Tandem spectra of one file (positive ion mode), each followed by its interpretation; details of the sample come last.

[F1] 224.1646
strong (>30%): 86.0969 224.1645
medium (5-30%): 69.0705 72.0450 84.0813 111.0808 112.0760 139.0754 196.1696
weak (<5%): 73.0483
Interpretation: Fragments: 196.1696 C12H22NO+, 139.0754 C8H11O2+, 112.0760 C6H10NO+, 111.0808 C7H11O+, 86.0969 C5H12N+, 72.0450 C3H6NO+. Composition C13H22NO2+; not identified further. Estimated probability 0.99. tR 340 s.

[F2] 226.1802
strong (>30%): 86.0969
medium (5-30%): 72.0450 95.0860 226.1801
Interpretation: Fragment formulas: 95.0860 C7H11+, 86.0969 C5H12N+, 72.0450 C3H6NO+. C13H24NO2+; most likely C13H23NO2 as [M+H]+. No structure assigned. Estimated probability 0.75. tR 343 s.

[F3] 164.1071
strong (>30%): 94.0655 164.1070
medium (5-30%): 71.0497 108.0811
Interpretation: Main product ions: 108.0811 C7H10N+, 94.0655 C6H8N+, 71.0497 C4H7O+. C10H14NO+; most likely C10H13NO as [M+H]+. No structure assigned. Estimated probability 0.92. tR 344 s.

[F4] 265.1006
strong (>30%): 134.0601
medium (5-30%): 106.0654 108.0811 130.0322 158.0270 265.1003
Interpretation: Main product ions: 158.0270 C6H8NO2S+, 134.0601 C8H8NO+, 106.0654 C7H8N+. C13H17N2O2S+; most likely C13H16N2O2S as [M+H]+. No structure assigned. Estimated probability 0.87. tR 344 s.

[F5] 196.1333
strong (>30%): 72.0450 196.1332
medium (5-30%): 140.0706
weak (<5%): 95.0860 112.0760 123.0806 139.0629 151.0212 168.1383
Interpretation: Main product ions: 168.1383 C10H18NO+, 140.0706 C7H10NO2+, 123.0806 C8H11O+, 112.0760 C6H10NO+, 95.0860 C7H11+, 72.0450 C3H6NO+. Composition C11H18NO2+; not identified further. Estimated probability 0.99. tR 344 s.

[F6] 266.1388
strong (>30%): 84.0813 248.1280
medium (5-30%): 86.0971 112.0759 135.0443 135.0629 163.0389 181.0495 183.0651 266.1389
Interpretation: Assigned ions: 248.1280 C14H18NO3+, 183.0651 C9H11O4+, 163.0389 C9H7O3+, 135.0443 C8H7O2+, 112.0759 C6H10NO+, 84.0813 C5H10N+. Composition C14H20NO4+; not identified further. Estimated probability 0.99. tR 344 s.

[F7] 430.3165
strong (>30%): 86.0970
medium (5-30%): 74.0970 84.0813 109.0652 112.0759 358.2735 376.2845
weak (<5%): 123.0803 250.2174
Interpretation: Fragment formulas: 86.0970 C5H12N+, 74.0970 C4H12N+. C23H44NO6+; most likely C23H43NO6 as [M+H]+. No structure assigned. Estimated probability 0.74. tR 345 s.

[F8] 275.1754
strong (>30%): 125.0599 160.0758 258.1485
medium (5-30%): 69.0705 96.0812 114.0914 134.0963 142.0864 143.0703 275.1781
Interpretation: Fragment formulas: 160.0758 C10H10NO+, 142.0864 C7H12NO2+, 125.0599 C7H9O2+. Composition C16H23N2O2+; not identified further. Estimated probability 0.99. tR 345 s.

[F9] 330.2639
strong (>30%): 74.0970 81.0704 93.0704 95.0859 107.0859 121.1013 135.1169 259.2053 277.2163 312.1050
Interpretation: Composition C18H36NO4+; not identified further. Likely class: Fatty Acyls. Estimated probability 0.98. tR 345 s.

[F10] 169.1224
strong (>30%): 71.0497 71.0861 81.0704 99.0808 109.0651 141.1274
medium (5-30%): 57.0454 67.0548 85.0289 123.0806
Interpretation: Main product ions: 141.1274 C9H17O+, 109.0651 C7H9O+, 81.0704 C6H9+, 71.0861 C5H11+. Composition C10H17O2+; not identified further. Estimated probability 1.00. tR 345 s.

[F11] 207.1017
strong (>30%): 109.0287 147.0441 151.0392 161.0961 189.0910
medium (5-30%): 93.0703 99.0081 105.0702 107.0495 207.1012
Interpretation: Fragments: 189.0910 C12H13O2+, 161.0961 C11H13O+, 151.0392 C8H7O3+, 147.0441 C9H7O2+. Composition C12H15O3+; not identified further. Estimated probability 1.00. tR 346 s.

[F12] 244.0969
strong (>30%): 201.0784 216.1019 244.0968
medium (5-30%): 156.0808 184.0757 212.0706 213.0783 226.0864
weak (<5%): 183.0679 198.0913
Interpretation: Main product ions: 216.1019 C13H14NO2+, 212.0706 C13H10NO2+, 184.0757 C12H10NO+. C14H14NO3+; most likely C14H13NO3 as [M+H]+. No structure assigned. Estimated probability 0.96. tR 346 s.

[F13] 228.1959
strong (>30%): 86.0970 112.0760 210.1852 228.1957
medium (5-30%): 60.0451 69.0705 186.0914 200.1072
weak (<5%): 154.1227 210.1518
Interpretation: Fragment formulas: 210.1852 C13H24NO+, 112.0760 C6H10NO+, 86.0970 C5H12N+, 69.0705 C5H9+. C13H26NO2+; most likely C13H25NO2 as [M+H]+. No structure assigned. Estimated probability 0.95. tR 346 s.

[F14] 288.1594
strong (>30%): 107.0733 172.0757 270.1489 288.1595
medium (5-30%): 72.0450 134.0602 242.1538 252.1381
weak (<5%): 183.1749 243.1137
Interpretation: Main product ions: 270.1489 C17H20NO2+, 242.1538 C16H20NO+, 172.0757 C11H10NO+, 134.0602 C8H8NO+, 72.0450 C3H6NO+. C17H22NO3+; most likely C17H21NO3 as [M+H]+. No structure assigned. Estimated probability 0.94. tR 347 s.

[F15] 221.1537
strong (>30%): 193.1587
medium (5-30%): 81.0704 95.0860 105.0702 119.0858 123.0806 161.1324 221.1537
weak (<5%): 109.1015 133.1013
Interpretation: Main product ions: 193.1587 C13H21O+, 123.0806 C8H11O+. Composition C14H21O2+; not identified further. Estimated probability 1.00. tR 347 s.

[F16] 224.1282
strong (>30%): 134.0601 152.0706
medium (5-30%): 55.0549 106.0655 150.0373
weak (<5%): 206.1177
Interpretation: Composition C12H18NO3+; not identified further. Estimated probability 1.00. tR 350 s.

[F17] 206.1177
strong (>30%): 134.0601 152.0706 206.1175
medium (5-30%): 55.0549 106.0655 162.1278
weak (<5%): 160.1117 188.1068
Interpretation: C12H16NO2+; most likely C12H15NO2 as [M+H]+. No structure assigned. Estimated probability 0.86. tR 350 s.

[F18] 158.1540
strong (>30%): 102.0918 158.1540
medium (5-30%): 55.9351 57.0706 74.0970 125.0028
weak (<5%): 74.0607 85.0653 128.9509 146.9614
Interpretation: Fragment formulas: 102.0918 C5H12NO+, 74.0970 C4H12N+, 57.0706 C4H9+. Composition C9H20NO+; not identified further. Estimated probability 1.00. tR 351 s.

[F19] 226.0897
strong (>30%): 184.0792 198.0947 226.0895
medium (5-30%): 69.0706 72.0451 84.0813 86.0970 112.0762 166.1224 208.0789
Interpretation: Main product ions: 208.0789 C11H14NOS+, 198.0947 C10H16NOS+, 184.0792 C9H14NOS+, 166.1224 C10H16NO+, 112.0762 C6H10NO+, 84.0813 C5H10N+. Composition C11H16NO2S+; not identified further. Estimated probability 0.97. tR 352 s.

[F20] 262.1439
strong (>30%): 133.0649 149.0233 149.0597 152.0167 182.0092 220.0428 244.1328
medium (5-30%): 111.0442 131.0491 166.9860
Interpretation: Peaks explained: 149.0597 C9H9O2+, 149.0233 C8H5O3+, 133.0649 C9H9O+. Composition C15H20NO3+; not identified further. Estimated probability 0.98. tR 352 s.

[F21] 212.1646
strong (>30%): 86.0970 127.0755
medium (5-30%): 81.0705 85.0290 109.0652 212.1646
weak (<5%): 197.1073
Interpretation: Fragment formulas: 127.0755 C7H11O2+, 109.0652 C7H9O+, 86.0970 C5H12N+, 85.0290 C4H5O2+, 81.0705 C6H9+. Composition C12H22NO2+; not identified further. Estimated probability 1.00. tR 352 s.

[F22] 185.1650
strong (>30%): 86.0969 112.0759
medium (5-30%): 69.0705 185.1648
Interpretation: Main product ions: 112.0759 C6H10NO+, 86.0969 C5H12N+. Composition C10H21N2O+; not identified further. Estimated probability 0.98. tR 353 s.

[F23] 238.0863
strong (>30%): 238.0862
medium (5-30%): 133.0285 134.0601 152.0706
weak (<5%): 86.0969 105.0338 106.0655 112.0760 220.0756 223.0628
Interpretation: Composition C15H12NO2+; not identified further. Estimated probability 0.99. tR 354 s.

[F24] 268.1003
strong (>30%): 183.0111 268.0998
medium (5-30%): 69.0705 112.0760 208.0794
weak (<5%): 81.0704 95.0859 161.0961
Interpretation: Main product ions: 208.0794 C11H14NOS+, 183.0111 C8H7O3S+, 161.0961 C11H13O+, 112.0760 C6H10NO+, 81.0704 C6H9+, 69.0705 C5H9+. C13H18NO3S+; most likely C13H17NO3S as [M+H]+. No structure assigned. Estimated probability 0.92. tR 354 s.

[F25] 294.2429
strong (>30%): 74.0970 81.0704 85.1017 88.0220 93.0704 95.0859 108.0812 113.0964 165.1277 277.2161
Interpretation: Fragment formulas: 277.2161 C18H29O2+, 165.1277 C11H17O+, 113.0964 C7H13O+, 95.0859 C7H11+, 85.1017 C6H13+, 81.0704 C6H9+. Composition C18H32NO2+; not identified further. Estimated probability 1.00. tR 354 s.

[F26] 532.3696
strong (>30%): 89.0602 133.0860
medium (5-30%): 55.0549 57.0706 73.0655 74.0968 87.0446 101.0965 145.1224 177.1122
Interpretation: Main product ions: 145.1224 C8H17O2+, 133.0860 C6H13O3+, 101.0965 C6H13O+, 89.0602 C4H9O2+, 73.0655 C4H9O+, 57.0706 C4H9+. Composition C24H54NO11+; not identified further. Likely class: Organooxygen compounds. Estimated probability 1.00. tR 355 s.

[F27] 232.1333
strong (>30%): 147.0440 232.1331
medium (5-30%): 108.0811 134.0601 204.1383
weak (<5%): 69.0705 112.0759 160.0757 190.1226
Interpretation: Peaks explained: 204.1383 C13H18NO+, 147.0440 C9H7O2+, 134.0601 C8H8NO+. Composition C14H18NO2+; not identified further. Estimated probability 1.00. tR 355 s.

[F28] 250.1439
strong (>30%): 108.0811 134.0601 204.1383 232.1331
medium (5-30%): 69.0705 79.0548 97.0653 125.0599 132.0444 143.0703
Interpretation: Composition C14H20NO3+; not identified further. Estimated probability 1.00. tR 356 s.

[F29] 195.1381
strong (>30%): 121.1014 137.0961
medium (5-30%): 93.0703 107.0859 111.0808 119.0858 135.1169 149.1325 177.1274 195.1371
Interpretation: Main product ions: 177.1274 C12H17O+, 149.1325 C11H17+, 137.0961 C9H13O+, 121.1014 C9H13+, 119.0858 C9H11+, 107.0859 C8H11+. Composition C12H19O2+; not identified further. Estimated probability 1.00. tR 356 s.
Chance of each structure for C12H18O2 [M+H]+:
3,4,4-trimethyl-5-(2-oxopropyl)cyclohex-2-en-1-one, CC(=O)CC1CC(=O)C=C(C)C1(C)C (0.11)
7,7-dimethyl-1-(2-oxopropyl)bicyclo[2.2.1]heptan-2-one, CC(=O)CC12CCC(CC1=O)C2(C)C (0.07)
not listed (0.82)

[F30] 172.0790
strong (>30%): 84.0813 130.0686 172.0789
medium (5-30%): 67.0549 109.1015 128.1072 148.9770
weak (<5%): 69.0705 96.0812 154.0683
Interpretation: Peaks explained: 130.0686 C6H12NS+, 109.1015 C8H13+, 84.0813 C5H10N+, 67.0549 C5H7+. Composition C8H14NOS+; not identified further. Estimated probability 0.96. tR 356 s.

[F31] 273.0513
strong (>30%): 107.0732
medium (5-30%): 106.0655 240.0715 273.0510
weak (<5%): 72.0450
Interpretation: C14H13N2S2+; most likely C14H12N2S2 as [M+H]+. No structure assigned. Likely class: Benzothiazoles. Estimated probability 0.97. tR 359 s.

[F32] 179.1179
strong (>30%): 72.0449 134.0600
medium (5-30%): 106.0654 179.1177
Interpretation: Composition C10H15N2O+; not identified further. Likely class: Benzene and substituted derivatives. Estimated probability 0.99. tR 361 s.

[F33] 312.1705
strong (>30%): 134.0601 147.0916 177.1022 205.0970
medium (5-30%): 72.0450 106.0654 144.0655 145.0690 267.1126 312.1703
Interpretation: Fragment formulas: 205.0970 C11H13N2O2+, 134.0601 C8H8NO+. Composition C18H22N3O2+; not identified further. Estimated probability 0.93. tR 361 s.

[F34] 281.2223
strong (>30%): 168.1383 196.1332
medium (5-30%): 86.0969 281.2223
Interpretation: Fragments: 196.1332 C11H18NO2+, 168.1383 C10H18NO+, 86.0969 C5H12N+. C16H29N2O2+; most likely C16H28N2O2 as [M+H]+. No structure assigned. Estimated probability 0.92. tR 363 s.
Chance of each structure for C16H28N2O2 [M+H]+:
1,6-di(piperidin-1-yl)hexane-1,6-dione, O=C(CCCCC(=O)N1CCCCC1)N1CCCCC1 (0.49)
3-methyl-1,5-di(piperidin-1-yl)pentane-1,5-dione, CC(CC(=O)N1CCCCC1)CC(=O)N1CCCCC1 (0.13)
not listed (0.38)

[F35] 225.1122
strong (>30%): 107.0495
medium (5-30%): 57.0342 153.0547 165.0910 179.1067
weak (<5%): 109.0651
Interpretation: Fragments: 179.1067 C11H15O2+, 153.0547 C8H9O3+, 107.0495 C7H7O+. C12H17O4+; most likely C12H16O4 as [M+H]+. No structure assigned. Estimated probability 0.96. tR 364 s.

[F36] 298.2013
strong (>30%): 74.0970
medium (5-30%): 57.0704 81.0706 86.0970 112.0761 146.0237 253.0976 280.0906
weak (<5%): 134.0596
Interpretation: Composition C16H28NO4+; not identified further. Estimated probability 0.99. tR 365 s.

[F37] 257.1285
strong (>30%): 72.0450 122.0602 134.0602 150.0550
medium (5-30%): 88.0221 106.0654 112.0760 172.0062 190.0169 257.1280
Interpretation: Fragment formulas: 150.0550 C8H8NO2+, 134.0602 C8H8NO+, 122.0602 C7H8NO+, 72.0450 C3H6NO+. Composition C15H17N2O2+; not identified further. Estimated probability 1.00. tR 365 s.

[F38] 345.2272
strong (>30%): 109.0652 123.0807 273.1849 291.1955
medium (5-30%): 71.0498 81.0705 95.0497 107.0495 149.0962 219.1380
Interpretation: Peaks explained: 291.1955 C18H27O3+, 123.0807 C8H11O+, 109.0652 C7H9O+. C18H33O6+; most likely C18H32O6 as [M+H]+. No structure assigned. Estimated probability 0.97. tR 365 s.
Chance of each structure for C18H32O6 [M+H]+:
delta14-9-PhytoF, CCC(O)C=CC(O)C1CC(O)C(CCCCCCCC(=O)O)O1 (0.08)
FA 18:2+4O, CCC(O)C1CC(O)C(C=CC(O)CCCCCCCC(=O)O)O1 (0.05)
delta14-10-PhytoF, CCC(O)C=CC1OC(C(O)CCCCCCCC(=O)O)CC1O (0.04)
not listed (0.83)

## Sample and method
MS platform: Q Exactive HF
Preparation in this study: Culture supernatant extracted by solid phase extraction (PPL); untargeted LC-MS/MS on Q Exactive HF.
Study design: Exo-metabolomics of culture supernatant from iron oxidizing bacteria, compared with medium blanks. Supernatants were solid phase extracted and analysed by untargeted LC-MS/MS.
Material: culture supernatant
Extract: solid phase extraction (PPL)
Project: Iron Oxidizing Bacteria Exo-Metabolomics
